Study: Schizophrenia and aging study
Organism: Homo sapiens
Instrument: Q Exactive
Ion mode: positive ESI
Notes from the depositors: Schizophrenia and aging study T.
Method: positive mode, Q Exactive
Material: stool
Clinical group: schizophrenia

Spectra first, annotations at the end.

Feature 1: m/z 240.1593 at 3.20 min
240.160, 8 = precursor
223.152, 19
222.149, 100 = C13H20NO2+
196.134, 14 = C11H18NO2+
181.123, 12 = C11H17O2+
152.108, 8 = C9H14NO+
141.091, 18 = C8H13O2+
139.112, 8 = C9H15O+
137.097, 11 = C9H13O+
125.096, 8 = C8H13O+
123.081, 9 = C8H11O+
121.101, 16 = C9H13+
119.086, 8 = C9H11+
107.086, 8 = C8H11+
100.112, 8 = C6H14N+
99.044, 8 = C5H7O2+
95.085, 22 = C7H11+
93.070, 10 = C7H9+
Feature 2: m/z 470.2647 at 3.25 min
470.265, 64 = precursor
346.184, 23
345.181, 100 = C19H25N2O4+
344.173, 4
303.171, 3
285.160, 7 = C17H21N2O2+
272.152, 3
194.082, 4 = C10H12NO3+
180.102, 11 = C10H14NO2+
178.086, 4
166.086, 19 = C9H12NO2+
126.091, 18 = C7H12NO+
83.086, 19 = C6H11+
55.055, 11 = C4H7+
Feature 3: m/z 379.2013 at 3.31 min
379.201, 100 = precursor
362.191, 2
361.191, 5 = C23H25N2O2+
256.118, 2
234.091, 2
209.922, 2
208.112, 9 = C15H14N+
191.085, 2
175.011, 2
154.086, 10 = C8H12NO2+
130.065, 10 = C9H8N+
128.107, 19 = C7H14NO+
111.100, 5
110.096, 51 = C7H12N+
89.060, 3
83.086, 3 = C6H11+
82.065, 18 = C5H8N+
81.070, 5 = C6H9+
Feature 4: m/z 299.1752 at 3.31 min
299.175, 100 = precursor
283.154, 4
282.168, 6
281.164, 23 = C18H21N2O+
265.143, 8
236.164, 9
223.133, 3
183.101, 4
154.123, 3 = C9H16NO+
145.076, 8 = C9H9N2+
144.044, 9 = C9H6NO+
137.096, 4 = C9H13O+
130.065, 3 = C9H8N+
107.049, 6 = C7H7O+
95.085, 6 = C7H11+
91.890, 3
91.887, 4
89.060, 4
Feature 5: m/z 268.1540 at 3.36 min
268.154, 12 = precursor
251.146, 12
250.143, 71 = C14H20NO3+
233.153, 5
223.152, 14
223.075, 4
222.149, 100 = C13H20NO2+
205.065, 6
183.102, 9 = C10H15O3+
181.142, 7
180.138, 54 = C11H18NO+
166.123, 3
154.123, 10 = C9H16NO+
127.112, 4
123.081, 5 = C8H11O+
109.101, 3
81.070, 3
71.049, 3
Feature 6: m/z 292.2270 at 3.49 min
292.227, 100 = precursor
275.220, 2
275.200, 5 = C18H27O2+
274.217, 20 = C18H28NO+
193.159, 3 = C13H21O+
168.102, 17 = C9H14NO2+
167.090, 8
166.086, 14 = C9H12NO2+
155.107, 3 = C9H15O2+
132.081, 7 = C9H10N+
123.081, 5 = C8H11O+
109.065, 2 = C7H9O+
108.081, 4 = C7H10N+
107.086, 5 = C8H11+
105.070, 6 = C8H9+
85.065, 3 = C5H9O+
81.070, 3 = C6H9+
81.034, 2 = C5H5O+
Feature 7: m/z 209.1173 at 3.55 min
163.112, 66 = C11H15O+
151.112, 23
149.060, 100 = C9H9O2+
145.101, 53 = C11H13+
135.117, 82 = C10H15+
121.101, 25 = C9H13+
119.086, 26 = C9H11+
117.070, 19 = C9H9+
107.086, 59 = C8H11+
105.034, 55 = C7H5O+
95.085, 84 = C7H11+
93.070, 63 = C7H9+
84.960, 19
83.086, 19
81.070, 29 = C6H9+
79.054, 40 = C6H7+
67.055, 27 = C5H7+
55.055, 18 = C4H7+
Feature 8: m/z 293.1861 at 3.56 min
293.186, 6 = precursor
275.175, 5 = C16H23N2O2+
209.117, 3
169.105, 11
168.102, 100 = C9H14NO2+
150.091, 14 = C9H12NO+
126.091, 6 = C7H12NO+
109.084, 2
108.081, 28 = C7H10N+
90.977, 2
83.086, 4
55.055, 2

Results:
1 (240.1593): The ion is C13H22NO3+.
2 (470.2647): The ion is C26H36N3O5+. Possibly formed in the source. Confidence 0.90.
3 (379.2013): Likely formula C23H26N2O3 ([M+H]+, ion C23H27N2O3+).
Possible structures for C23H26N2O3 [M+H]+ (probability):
  4R-Hydroxy solifenacin, O=C(OC1CN2CCC1CC2)N1CC(O)c2ccccc2C1c1ccccc1 0.44
  O=C(OC1CC2CCN1CC2)N1CC(O)c2ccccc2C1c1ccccc1 0.07
  O=C(OC1CN2CCC1CC2)N1CCc2ccccc2C1(O)c1ccccc1 0.06
  not listed 0.43
4 (299.1752): Ion formula probably C18H23N2O2+. Confidence 0.59.
5 (268.1540): Likely formula C14H21NO4 ([M+H]+, ion C14H22NO4+). Class: Carboxylic acids and derivatives.
6 (292.2270): The ion is C18H30NO2+.
7 (209.1173): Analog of Dihydroactinidiolide (CC1(C)CCCC2(C)OC(=O)C=C12); mass difference +27.9949, +CO. 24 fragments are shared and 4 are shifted. Formula C12H16O3, [M+H]+. The scaffold is a hypothesis.
8 (293.1861): The ion is C16H25N2O3+. Confidence 0.98.
